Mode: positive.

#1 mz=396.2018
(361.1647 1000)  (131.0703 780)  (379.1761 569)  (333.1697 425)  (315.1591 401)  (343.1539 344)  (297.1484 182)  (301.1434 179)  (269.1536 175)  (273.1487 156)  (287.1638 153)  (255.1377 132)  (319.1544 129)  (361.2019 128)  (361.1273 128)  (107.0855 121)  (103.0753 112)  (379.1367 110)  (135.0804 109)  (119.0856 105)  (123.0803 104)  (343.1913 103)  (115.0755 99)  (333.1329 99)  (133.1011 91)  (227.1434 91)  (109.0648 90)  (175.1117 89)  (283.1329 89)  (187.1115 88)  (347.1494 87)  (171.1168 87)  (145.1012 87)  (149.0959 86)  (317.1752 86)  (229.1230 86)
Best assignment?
Likely formula C20H26O7 ([M+NH4]+, ion C20H30NO7+). Confidence 0.99. Retention time: 398 s.
Peaks:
- 103.0753 C5H11O2+
- 107.0855 C8H11+
- 109.0648 C7H9O+
- 115.0755 C6H11O2+
- 119.0856 C9H11+
- 131.0703 C6H11O3+
- 135.0804 C9H11O+
- 145.1012 C11H13+
- 149.0959 C10H13O+
- 171.1168 C13H15+
- 175.1117 C12H15O+
- 187.1115 C13H15O+
- 227.1434 C16H19O+
- 229.1230 C15H17O2+
- 255.1377 C17H19O2+
- 269.1536 C18H21O2+
- 273.1487 C17H21O3+
- 283.1329 C18H19O3+
- 287.1638 C18H23O3+
- 297.1484 C19H21O3+ (CH9NO4 lost)
- 301.1434 C18H21O4+ (C2H9NO3 lost)
- 315.1591 C19H23O4+ (CH7NO3 lost)
- 317.1752 C19H25O4+ (CH5NO3 lost)
- 319.1544 C18H23O5+ (C2H7NO2 lost)
- 333.1329 C18H21O6+ (C2H9NO lost)
- 333.1697 C19H25O5+ (CH5NO2 lost)
- 343.1539 C20H23O5+ (2 H2O + NH3 lost)
- 347.1494 C19H23O6+ (CH7NO lost)
- 361.1647 C20H25O6+ (H2O + NH3 lost)
- 379.1761 C20H27O7+ (NH3 lost)

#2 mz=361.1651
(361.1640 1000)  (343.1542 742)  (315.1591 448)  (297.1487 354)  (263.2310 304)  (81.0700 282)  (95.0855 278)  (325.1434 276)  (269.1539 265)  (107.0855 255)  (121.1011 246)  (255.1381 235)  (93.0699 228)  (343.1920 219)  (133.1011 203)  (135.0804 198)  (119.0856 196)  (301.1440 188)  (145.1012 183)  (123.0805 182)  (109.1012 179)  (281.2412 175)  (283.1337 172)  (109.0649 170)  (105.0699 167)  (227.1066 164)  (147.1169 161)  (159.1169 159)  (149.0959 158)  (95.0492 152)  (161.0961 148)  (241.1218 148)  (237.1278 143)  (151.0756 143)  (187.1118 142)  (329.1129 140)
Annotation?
The ion is C20H25O6+. Confidence 1.00. Retention time: 398 s.
Peaks:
- 81.0700 C6H9+
- 93.0699 C7H9+
- 95.0492 C6H7O+
- 95.0855 C7H11+
- 105.0699 C8H9+
- 107.0855 C8H11+
- 109.0649 C7H9O+
- 109.1012 C8H13+
- 119.0856 C9H11+
- 135.0804 C9H11O+
- 145.1012 C11H13+
- 147.1169 C11H15+
- 149.0959 C10H13O+
- 151.0756 C9H11O2+
- 159.1169 C12H15+
- 161.0961 C11H13O+
- 187.1118 C13H15O+
- 227.1066 C15H15O2+
- 237.1278 C17H17O+
- 241.1218 C16H17O2+
- 255.1381 C17H19O2+
- 269.1539 C18H21O2+ (C2H4O4 lost)
- 283.1337 C18H19O3+ (C2H6O3 lost)
- 297.1487 C19H21O3+ (CH2O2 + H2O lost)
- 301.1440 C18H21O4+ (C2H4O2 lost)
- 315.1591 C19H23O4+ (CH2O2 lost)
- 325.1434 C20H21O4+ (2 H2O lost)
- 343.1542 C20H23O5+ (H2O lost)
- 361.1640 C20H25O6+ precursor

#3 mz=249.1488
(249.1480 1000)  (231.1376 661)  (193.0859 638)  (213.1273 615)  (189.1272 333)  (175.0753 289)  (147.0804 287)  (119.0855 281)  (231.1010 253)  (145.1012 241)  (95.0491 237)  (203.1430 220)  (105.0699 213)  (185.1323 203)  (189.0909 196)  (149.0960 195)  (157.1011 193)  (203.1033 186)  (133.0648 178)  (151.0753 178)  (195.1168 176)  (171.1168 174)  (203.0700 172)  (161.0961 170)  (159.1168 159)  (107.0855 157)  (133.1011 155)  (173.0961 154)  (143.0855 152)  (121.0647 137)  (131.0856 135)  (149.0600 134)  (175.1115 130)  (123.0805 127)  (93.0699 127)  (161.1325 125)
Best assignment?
Likely formula C15H20O3 ([M+H]+, ion C15H21O3+). Confidence 0.88. Retention time: 399 s.
Peaks:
- 93.0699 C7H9+
- 95.0491 C6H7O+
- 105.0699 C8H9+
- 107.0855 C8H11+
- 119.0855 C9H11+
- 121.0647 C8H9O+
- 131.0856 C10H11+
- 133.0648 C9H9O+
- 143.0855 C11H11+
- 145.1012 C11H13+
- 147.0804 C10H11O+
- 149.0600 C9H9O2+
- 149.0960 C10H13O+
- 151.0753 C9H11O2+ (C6H10O lost)
- 157.1011 C12H13+ (C3H8O3 lost)
- 159.1168 C12H15+ (C3H6O3 lost)
- 161.0961 C11H13O+ (C4H8O2 lost)
- 161.1325 C12H17+ (C3H4O3 lost)
- 171.1168 C13H15+ (C2H6O3 lost)
- 173.0961 C12H13O+ (C3H8O2 lost)
- 175.0753 C11H11O2+ (C4H10O lost)
- 175.1115 C12H15O+ (C3H6O2 lost)
- 185.1323 C14H17+ (CH2O2 + H2O lost)
- 189.0909 C12H13O2+ (C3H8O lost)
- 189.1272 C13H17O+ (C2H4O2 lost)
- 193.0859 C11H13O3+ (C4H8 lost)
- 195.1168 C15H15+ (3 H2O lost)
- 203.1430 C14H19O+ (CH2O2 lost)
- 213.1273 C15H17O+ (2 H2O lost)
- 231.1376 C15H19O2+ (H2O lost)
- 249.1480 C15H21O3+ precursor

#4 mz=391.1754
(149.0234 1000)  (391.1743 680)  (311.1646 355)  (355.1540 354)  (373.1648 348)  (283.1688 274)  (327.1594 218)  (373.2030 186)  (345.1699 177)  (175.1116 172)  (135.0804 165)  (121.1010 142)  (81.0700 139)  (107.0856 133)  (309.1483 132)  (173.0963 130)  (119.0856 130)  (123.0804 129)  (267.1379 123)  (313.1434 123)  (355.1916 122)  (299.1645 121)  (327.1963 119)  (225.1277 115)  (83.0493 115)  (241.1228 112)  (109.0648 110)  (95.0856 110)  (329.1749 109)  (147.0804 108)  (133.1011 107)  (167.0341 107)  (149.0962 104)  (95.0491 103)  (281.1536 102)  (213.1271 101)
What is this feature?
The ion is C21H27O7+. Confidence 0.98. Retention time: 400 s.
Peaks:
- 81.0700 C6H9+
- 83.0493 C5H7O+
- 95.0491 C6H7O+
- 95.0856 C7H11+
- 107.0856 C8H11+
- 109.0648 C7H9O+
- 119.0856 C9H11+
- 135.0804 C9H11O+
- 147.0804 C10H11O+
- 149.0234 C8H5O3+
- 149.0962 C10H13O+
- 167.0341 C8H7O4+
- 173.0963 C12H13O+
- 175.1116 C12H15O+
- 213.1271 C15H17O+
- 225.1277 C16H17O+
- 241.1228 C16H17O2+
- 267.1379 C18H19O2+
- 281.1536 C19H21O2+
- 283.1688 C19H23O2+
- 299.1645 C19H23O3+ (C2H4O4 lost)
- 309.1483 C20H21O3+ (CH6O4 lost)
- 311.1646 C20H23O3+ (CH4O4 lost)
- 313.1434 C19H21O4+ (C2H6O3 lost)
- 327.1594 C20H23O4+ (CH2O2 + H2O lost)
- 329.1749 C20H25O4+ (CH2O3 lost)
- 345.1699 C20H25O5+ (CH2O2 lost)
- 355.1540 C21H23O5+ (2 H2O lost)
- 373.1648 C21H25O6+ (H2O lost)
- 391.1743 C21H27O7+ precursor

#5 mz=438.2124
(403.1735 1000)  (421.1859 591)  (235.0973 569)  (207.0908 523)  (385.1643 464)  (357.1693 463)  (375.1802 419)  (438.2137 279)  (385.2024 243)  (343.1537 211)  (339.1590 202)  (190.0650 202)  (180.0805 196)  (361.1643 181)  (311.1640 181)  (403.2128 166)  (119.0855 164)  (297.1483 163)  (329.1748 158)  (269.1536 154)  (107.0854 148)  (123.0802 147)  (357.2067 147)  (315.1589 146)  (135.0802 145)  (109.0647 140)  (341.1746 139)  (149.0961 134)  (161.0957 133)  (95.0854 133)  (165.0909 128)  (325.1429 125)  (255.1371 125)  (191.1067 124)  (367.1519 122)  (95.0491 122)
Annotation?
The ion is C22H32NO8+. Confidence 0.93. Retention time: 403 s.
Peaks:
- 95.0491 C6H7O+
- 95.0854 C7H11+
- 107.0854 C8H11+
- 109.0647 C7H9O+
- 119.0855 C9H11+
- 135.0802 C9H11O+
- 149.0961 C10H13O+
- 161.0957 C11H13O+
- 165.0909 C10H13O2+
- 180.0805 C13H10N+
- 190.0650 C14H8N+
- 191.1067 C12H15O2+
- 235.0973 C13H15O4+
- 255.1371 C17H19O2+
- 269.1536 C18H21O2+
- 297.1483 C19H21O3+
- 311.1640 C20H23O3+
- 315.1589 C19H23O4+
- 325.1429 C20H21O4+
- 329.1748 C20H25O4+
- 339.1590 C21H23O4+ (CH9NO4 lost)
- 341.1746 C21H25O4+ (CH7NO4 lost)
- 343.1537 C20H23O5+ (C2H9NO3 lost)
- 357.1693 C21H25O5+ (CH7NO3 lost)
- 361.1643 C20H25O6+ (C2H7NO2 lost)
- 375.1802 C21H27O6+ (CH5NO2 lost)
- 385.1643 C22H25O6+ (2 H2O + NH3 lost)
- 403.1735 C22H27O7+ (H2O + NH3 lost)
- 421.1859 C22H29O8+ (NH3 lost)
- 438.2137 C22H32NO8+ precursor

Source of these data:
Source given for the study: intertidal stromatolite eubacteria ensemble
MS platform: Q Exactive
Sample: material: pool water (dissolved organic matter); setting: stromatolite barrage pool; site: S3; method: C18 reverse phase, positive ESI, Q Exactive
Dataset: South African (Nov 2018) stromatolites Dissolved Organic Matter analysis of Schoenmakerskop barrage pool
